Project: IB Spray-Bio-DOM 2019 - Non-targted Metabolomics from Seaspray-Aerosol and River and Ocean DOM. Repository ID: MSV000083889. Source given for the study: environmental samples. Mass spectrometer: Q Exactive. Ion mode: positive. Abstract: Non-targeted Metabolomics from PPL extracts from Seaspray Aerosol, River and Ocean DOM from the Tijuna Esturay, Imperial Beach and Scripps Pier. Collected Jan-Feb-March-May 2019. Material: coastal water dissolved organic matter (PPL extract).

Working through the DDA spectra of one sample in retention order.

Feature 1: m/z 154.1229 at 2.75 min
80.0499(1) 81.0701(1) 84.0810(1) 91.0542(3)(C7H7+) 93.0699(4)(C7H9+) 94.0653(1) 94.0735(1) 95.0494(1) 95.0857(4)(C7H11+) 108.0445(1) 108.0809(2)(C7H10N+) 108.0891(2) 109.0650(1) 109.1012(7)(C8H13+) 110.0603(1) 110.0965(3)(C7H12N+) 112.0395(1) 112.0761(3)(C6H10NO+) 113.0599(3) 119.0857(9)(C9H11+) 126.0551(2) 126.0915(7)(C7H12NO+) 126.1279(2)(C8H16N+) 136.0392(2) 136.0759(6) 136.1122(4)(C9H14N+) 137.0963(41)(C9H13O+) 154.1228(100)(precursor)
Annotation: The ion is C9H16NO+. Confidence 1.00.

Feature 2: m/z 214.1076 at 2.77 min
81.0703(5)(C6H9+) 94.0650(4)(C6H8N+) 95.0494(4)(C6H7O+) 98.0602(8)(C5H8NO+) 107.0857(4)(C8H11+) 108.0810(6)(C7H10N+) 110.0604(7)(C6H8NO+) 112.0758(5)(C6H10NO+) 122.0602(42)(C7H8NO+) 126.0915(6)(C7H12NO+) 127.0755(6)(C7H11O2+) 128.0709(6)(C6H10NO2+) 136.0758(26)(C8H10NO+) 137.0601(5)(C8H9O2+) 140.0708(100)(C7H10NO2+) 149.9405(11) 151.0752(5)(C9H11O2+) 154.0864(39)(C8H12NO2+) 164.0708(7)(C9H10NO2+) 165.0547(4)(C9H9O3+) 168.1019(60)(C9H14NO2+) 169.0862(9)(C9H13O3+) 182.0813(33)(C9H12NO3+) 196.0969(94)(C10H14NO3+) 196.1331(9) 196.1699(22) 197.1649(16) 214.1078(93)(precursor)
Annotation: The ion is C10H16NO4+. Confidence 1.00.

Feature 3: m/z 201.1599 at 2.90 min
81.0702(3) 86.0966(75)(C5H12N+) 93.0699(3) 95.0494(3) 95.0857(5)(C7H11+) 109.0650(4) 109.1014(4) 123.0806(5)(C8H11O+) 128.1072(60)(C7H14NO+) 137.0598(2) 137.0962(4)(C9H13O+) 141.0549(2) 141.0914(3) 142.1229(29)(C8H16NO+) 145.1019(2) 145.1337(100)(C7H17N2O+) 151.0756(2) 155.0705(3) 155.1072(3) 159.1494(28)(C8H19N2O+) 165.0912(4) 183.1019(3) 183.1497(4) 201.1598(33)(precursor)
Annotation: C10H21N2O2+; most likely C10H20N2O2 as [M+H]+. No structure assigned. Likely class: Carboxylic acids and derivatives. Confidence 0.94.
Candidates for C10H20N2O2 [M+H]+, with the chance of each: CCC(=O)NCCCCCNC(C)=O (in silico): 12%; something else: 88%

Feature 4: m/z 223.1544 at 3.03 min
79.0546(4)(C6H7+) 81.0702(27)(C6H9+) 87.0443(28)(C4H7O2+) 89.0599(100)(C4H9O2+) 99.0806(73)(C6H11O+) 103.0755(5)(C5H11O2+) 107.0704(33)(C4H11O3+) 117.0548(4) 117.0912(10)(C6H13O2+) 175.1332(4)(C9H19O3+) 187.1333(4) 205.1451(3) 223.1557(14)(precursor)
Annotation: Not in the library, but it fragments like 2,2'-(Oxydimethanediyl)bis(2-ethylpropane-1,3-diol) (CCC(CO)(CO)COCC(CC)(CO)CO) offset by -28.0313 = -C2H4. So [M+H]+ of C10H22O5. The link is tentative.

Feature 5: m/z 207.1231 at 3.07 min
79.0545(4)(C6H7+) 81.0702(22)(C6H9+) 87.0443(7)(C4H7O2+) 87.0806(5)(C5H11O+) 89.0599(24)(C4H9O2+) 91.0392(11)(C3H7O3+) 91.0543(4) 99.0806(100)(C6H11O+) 101.0599(9)(C5H9O2+) 103.0392(6)(C4H7O3+) 103.0756(4)(C5H11O2+) 105.0701(4) 117.0548(6)(C5H9O3+) 117.0913(5)(C6H13O2+) 119.0858(7) 133.0863(3) 133.1015(6) 141.0912(4) 147.0809(5) 147.1169(6) 149.0962(3) 159.1019(23)(C8H15O3+) 161.0963(5) 161.1330(4) 171.1020(10)(C9H15O3+) 189.0524(3) 189.0902(5) 189.1271(4)
Annotation: C9H19O5+; most likely C9H18O5 as [M+H]+. No structure assigned. Confidence 0.95.

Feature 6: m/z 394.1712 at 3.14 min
79.0545(15)(C6H7+) 85.0285(4) 91.0545(4)(C7H7+) 93.0704(4) 107.0493(14)(C7H7O+) 109.1014(34)(C8H13+) 119.0860(7)(C9H11+) 123.0444(5)(C7H7O2+) 137.0965(30)(C9H13O+) 141.0183(47)(C6H5O4+) 147.0808(7)(C10H11O+) 150.0271(5) 151.0288(5) 159.0297(8)(C6H7O5+) 165.0913(100)(C10H13O2+) 183.1018(15)(C10H15O3+) 223.0203(4) 247.0270(14) 317.3918(5) 323.1135(5)(C16H19O7+) 336.1727(5) 341.1242(12)(C16H21O8+) 376.1006(5)
Annotation: C16H28NO10+; most likely C16H24O10 as [M+NH4]+. No structure assigned. Confidence 0.97.

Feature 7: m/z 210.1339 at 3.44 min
103.0755(9)(C5H11O2+) 117.0549(100)(C5H9O3+) 117.0912(35)(C6H13O2+) 121.0863(2) 133.0862(4)(C6H13O3+) 169.0502(3) 175.1333(3) 193.1075(8)(C8H17O5+) 193.1437(12)
Annotation: C8H20NO5+; most likely C8H16O5 as [M+NH4]+. No structure assigned. Confidence 0.98.

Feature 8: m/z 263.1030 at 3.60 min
105.0699(3) 116.0709(14)(C5H10NO2+) 119.0857(4)(C9H11+) 120.0810(11)(C8H10N+) 130.0652(13)(C9H8N+) 132.0452(4) 143.0860(3) 147.0810(3) 157.0764(100)(C10H9N2+) 157.1013(5)(C12H13+) 158.0602(17)(C10H8NO+) 161.0962(4) 171.1171(5) 175.0871(53)(C10H11N2O+) 175.1122(5)(C12H15O+) 189.0910(3) 189.1277(7) 199.0870(3) 199.1120(5) 203.0818(21)(C11H11N2O2+) 203.1069(6) 217.0975(9)(C12H13N2O2+) 217.1229(9) 221.0929(28)(C11H13N2O3+) 227.1072(3) 245.0905(11) 245.1197(8) 263.1011(9)(precursor)
Annotation: C13H15N2O4+; most likely C13H14N2O4 as [M+H]+. No structure assigned. Likely class: Indoles and derivatives. Confidence 0.96.
Candidates for C13H14N2O4 [M+H]+, with the chance of each: CC(=O)N1C(C(=O)O)CC2(O)c3ccccc3NC12: 40%; 2-acetamido-3-(2-oxo-1,3-dihydroindol-3-yl)propanoic acid, CC(=O)NC(CC1C(=O)Nc2ccccc21)C(=O)O: 16%; something else: 44%

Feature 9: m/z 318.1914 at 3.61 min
83.0858(17)(C6H11+) 85.0286(53)(C4H5O2+) 86.0969(2) 93.0701(3)(C7H9+) 95.0859(2) 99.0442(4)(C5H7O2+) 100.0760(2) 111.0806(14)(C7H11O+) 121.0653(2) 129.0911(4)(C7H13O2+) 139.0756(12)(C8H11O2+) 144.1021(7)(C7H14NO2+) 157.0863(32)(C8H13O3+) 175.0968(66)(C8H15O4+) 219.1034(2) 223.0978(2) 237.1135(2) 241.1078(3)(C12H17O5+) 247.0979(1) 254.1943(3) 259.1180(24)(C12H19O6+) 265.1090(2) 283.0851(1) 283.1196(2) 300.0906(1) 318.1933(100)(precursor)
Annotation: acylcarnitine; CAR 8:1;O2; C15H27NO6; [M+H]+. Only the carbons, unsaturation and extra oxygens of the chain are known.

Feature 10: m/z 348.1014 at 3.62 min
85.0287(31)(C4H5O2+) 91.0541(8)(C7H7+) 101.0599(10)(C5H9O2+) 106.0652(61)(C7H8N+) 109.0654(6)(C7H9O+) 109.1016(11)(C8H13+) 111.0806(6)(C7H11O+) 114.0011(9)(C4H4NOS+) 116.0712(6)(C5H10NO2+) 145.0497(8)(C6H9O4+) 158.0274(100)(C6H8NO2S+) 174.0553(54)(C10H8NO2+) 192.0480(12)(C10H10NOS+) 207.0654(8)(C11H11O4+) 217.1214(6) 244.0930(24)(C15H16OS+•) 261.0113(16) 267.0871(11) 267.1605(7) 279.0219(53) 284.0260(7) 295.0842(9) 295.1190(12) 302.0372(8) 313.0923(9) 313.1275(6) 330.1006(6) 331.1328(6)
Annotation: C16H18N3O4S+; most likely C16H17N3O4S as [M+H]+. No structure assigned. Confidence 0.97.

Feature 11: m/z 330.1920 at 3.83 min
85.0287(47)(C4H5O2+) 86.0606(4)(C4H8NO+) 95.0857(10)(C7H11+) 99.0443(22)(C5H7O2+) 105.0701(9)(C8H9+) 109.0652(4)(C7H9O+) 123.0806(45)(C8H11O+) 133.0654(4)(C9H9O+) 144.1029(6)(C7H14NO2+) 151.0757(53)(C9H11O2+) 169.0862(17)(C9H13O3+) 189.0919(4) 191.1082(3) 198.1129(10)(C10H16NO3+) 203.1083(4) 207.1030(4) 216.1239(12)(C10H18NO4+) 231.1030(6) 249.1149(6) 253.1072(13)(C13H17O5+) 259.0970(4) 267.1241(7)(C14H19O5+) 277.1098(6) 277.1456(7) 295.1208(14) 313.0939(5) 313.1303(7) 330.1942(100)(precursor)
Annotation: [M+H]+ of CAR 9:2;O2, C16H27NO6 (rule-based lipid annotation). Only the carbons, unsaturation and extra oxygens of the chain are known.

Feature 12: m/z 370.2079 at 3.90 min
87.0443(4) 103.0392(22)(C4H7O3+) 103.0755(8)(C5H11O2+) 117.0549(100)(C5H9O3+) 147.0652(3) 161.0815(7)(C7H13O4+) 179.0916(2) 205.1074(3) 221.1018(2) 265.1292(3) 267.1442(11)(C11H23O7+) 279.1443(3) 289.1079(2) 325.1504(10)(C13H25O9+) 335.1118(3) 353.1242(3) 370.2068(37)(precursor)
Annotation: C15H32NO9+; most likely C15H28O9 as [M+NH4]+. No structure assigned. Likely class: Carboxylic acids and derivatives. Confidence 0.93.
Candidates for C15H28O9 [M+NH4]+, with the chance of each: COC(=O)CCOCCOCCOCCOCCOCC(=O)OC: 18%; COC(=O)CCOCCOCCOCCOCCOCCC(=O)O: 13%; CCOC(=O)COCCOCCOCCOCCOCC(=O)OC (in silico): 9%; something else: 60%

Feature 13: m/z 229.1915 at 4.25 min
83.0857(3) 86.0602(5)(C4H8NO+) 100.1122(82)(C6H14N+) 117.1388(4)(C6H17N2+) 123.0805(2) 133.1014(3) 151.0755(3) 156.1386(50)(C9H18NO+) 165.0913(3) 173.1651(100)(C9H21N2O+) 211.1809(6)(C12H23N2O+) 229.1914(39)(precursor)
Annotation: The ion is C12H25N2O2+. Likely class: Carboxylic acids and derivatives. Confidence 1.00.

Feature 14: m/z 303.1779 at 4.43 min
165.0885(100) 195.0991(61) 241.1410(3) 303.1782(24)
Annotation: C13H28NaO6+; most likely C13H28O6 as [M+Na]+. No structure assigned. Likely class: Organooxygen compounds. Another ion of the same compound would help confirm this. Confidence 0.92.

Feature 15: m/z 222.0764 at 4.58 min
86.0603(3) 97.0652(2) 115.0756(14) 131.1070(8) 162.0553(100)(C9H8NO2+) 164.0715(3) 176.0700(3) 190.0502(12)(C10H8NO3+) 204.1018(3) 205.1439(4) 222.0764(6)(precursor)
Annotation: C11H12NO4+; most likely C11H11NO4 as [M+H]+. No structure assigned. Confidence 0.70.

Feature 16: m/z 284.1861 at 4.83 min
81.0702(3) 82.0654(2) 85.0287(100)(C4H5O2+) 89.0600(3) 95.0857(13)(C7H11+) 103.0754(3) 117.0547(2) 123.0806(10)(C8H11O+) 133.0861(2) 141.0910(3) 144.1021(3) 221.1176(2) 225.1124(14)(C12H17O4+) 238.1447(2) 248.1311(3) 249.1124(4) 249.1490(2) 266.1399(5) 267.1223(2) 284.1864(43)(precursor)
Annotation: CAR 8:2, C15H25NO4, [M+H]+; acylcarnitine by its class-specific fragments.

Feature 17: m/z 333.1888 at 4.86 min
163.0729(100)(C6H7N6+) 165.0886(5)(C6H9N6+) 177.0885(9)(C7H9N6+) 195.0992(11) 207.0993(4) 225.1099(36) 239.1255(10)(C9H15N6O2+)
Annotation: C12H25N6O5+; most likely C12H24N6O5 as [M+H]+. No structure assigned. Confidence 0.98.
Candidates for C12H24N6O5 [M+H]+, with the chance of each: COCN(COC)c1nc(NCO)nc(N(COC)COC)n1: 47%; COCNc1nc(N(CO)COC)nc(N(COC)COC)n1: 30%; something else: 23%

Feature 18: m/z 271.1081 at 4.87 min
119.0854(2) 163.0734(3) 165.0898(3) 179.1067(3) 180.0810(100)(C13H10N+) 181.0880(2) 182.0967(19)(C13H12N+) 207.1017(3) 208.0761(7)(C14H10NO+) 209.1155(3) 210.0917(66)(C14H12NO+) 235.1325(2) 253.0973(10)(C15H13N2O2+) 254.0816(63)(C15H12NO3+)
Annotation: C15H15N2O3+; most likely C15H14N2O3 as [M+H]+. No structure assigned. Likely class: Benzazepines. Confidence 0.94.
Candidates for C15H14N2O3 [M+H]+, with the chance of each: 10,11-Dihydro-10,11-dihydroxycarbamazepine, NC(=O)N1c2ccccc2C(O)C(O)c2ccccc21: 15%; something else: 85%

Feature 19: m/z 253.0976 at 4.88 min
93.0701(6)(C7H9+) 105.0700(7)(C8H9+) 107.0857(7) 119.0858(13) 133.1015(9) 147.0807(9) 147.1169(7) 161.0965(12) 161.1328(6) 165.0914(6) 175.1121(11) 179.1065(7) 180.0810(100)(C13H10N+) 182.0969(19)(C13H12N+) 189.0912(8) 189.1275(10) 193.0849(7) 193.1225(8) 207.1010(10) 207.1387(8) 208.0755(6)(C14H10NO+) 210.0918(76)(C14H12NO+) 217.1227(10) 235.0967(7) 235.1325(13) 235.1684(6) 236.0921(11) 253.0992(14)(precursor)
Annotation: C15H13N2O2+; most likely C15H12N2O2 as [M+H]+. No structure assigned. Confidence 0.94.
Candidates for C15H12N2O2 [M+H]+, with the chance of each: Oxcarbazepine, NC(=O)N1c2ccccc2CC(=O)c2ccccc21: 21%; Carbamazepine-10,11-epoxide, NC(=O)N1c2ccccc2C2OC2c2ccccc21: 7%; NC(=O)N1C2=CC3OC3C=C2C=Cc2ccccc21: 5%; something else: 67%

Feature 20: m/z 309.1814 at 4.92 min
81.0703(4)(C6H9+) 83.0858(31)(C6H11+) 87.0444(4) 97.0650(4) 99.0443(4)(C5H7O2+) 103.0756(3) 105.0701(3) 107.0857(4) 117.0549(34)(C5H9O3+) 119.0861(4)(C9H11+) 126.0916(100)(C7H12NO+) 131.0705(10)(C6H11O3+) 133.1015(3) 138.0919(4)(C8H12NO+) 149.0962(3) 157.1015(4) 161.0968(4) 166.0867(30)(C9H12NO2+) 199.1120(3) 203.1071(5)(C13H15O2+) 217.1227(4) 221.1173(4) 231.1027(4) 245.1179(6)(C15H17O3+) 263.1286(5)(C15H19O4+) 291.1235(6) 291.1709(67)(C16H23N2O3+) 309.1823(19)(precursor)
Annotation: The ion is C16H25N2O4+. Confidence 0.95.

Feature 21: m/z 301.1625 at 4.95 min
151.0732(5) 153.0883(3) 163.0730(100)(C6H7N6+) 165.0888(7)(C6H9N6+) 177.0888(9) 195.0994(8)(C7H11N6O+) 207.0997(2) 209.1155(2) 225.1100(9)(C8H13N6O2+) 229.1052(12)(C7H13N6O3+) 239.1258(5)(C9H15N6O2+) 301.1622(13)(precursor)
Annotation: C11H21N6O4+; most likely C11H20N6O4 as [M+H]+. No structure assigned. Confidence 0.93.
Candidates, with the chance of each: COCNc1nc(N(CO)COC)nc(N(CO)COC)n1 as [M+H-H2O]+: 18%; COCNc1nc(NC(C)=O)nc(N(COC)COC)n1 as [M+H]+: 7%; COCN(CO)c1nc(NCO)nc(N(COC)COC)n1 as [M+H-H2O]+: 6%; COCNc1nc(N(C)COC)nc(N(C=O)COC)n1 as [M+H]+: 4%; something else: 65%

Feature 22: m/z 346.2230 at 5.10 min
81.0705(9)(C6H9+) 85.0287(73)(C4H5O2+) 93.0700(7)(C7H9+) 95.0857(9)(C7H11+) 97.0651(8)(C6H9O+) 99.0443(13)(C5H7O2+) 107.0856(7)(C8H11+) 121.1011(19)(C9H13+) 128.0711(7)(C6H10NO2+) 139.1119(31)(C9H15O+) 144.1022(6)(C7H14NO2+) 149.0965(9)(C10H13O+) 185.1179(7)(C10H17O3+) 203.1279(69)(C10H19O4+) 205.1231(9) 215.1074(7)(C14H15O2+) 247.1324(7)(C15H19O3+) 251.1278(8)(C14H19O4+) 265.1096(7) 265.1445(9)(C15H21O4+) 274.1354(12) 287.1496(18)(C14H23O6+) 293.1390(14) 311.1128(9) 311.1494(11) 328.1219(8) 328.1913(9) 346.2220(100)(precursor)
Annotation: [M+H]+ of CAR 10:1;O2, C17H31NO6 (rule-based lipid annotation).
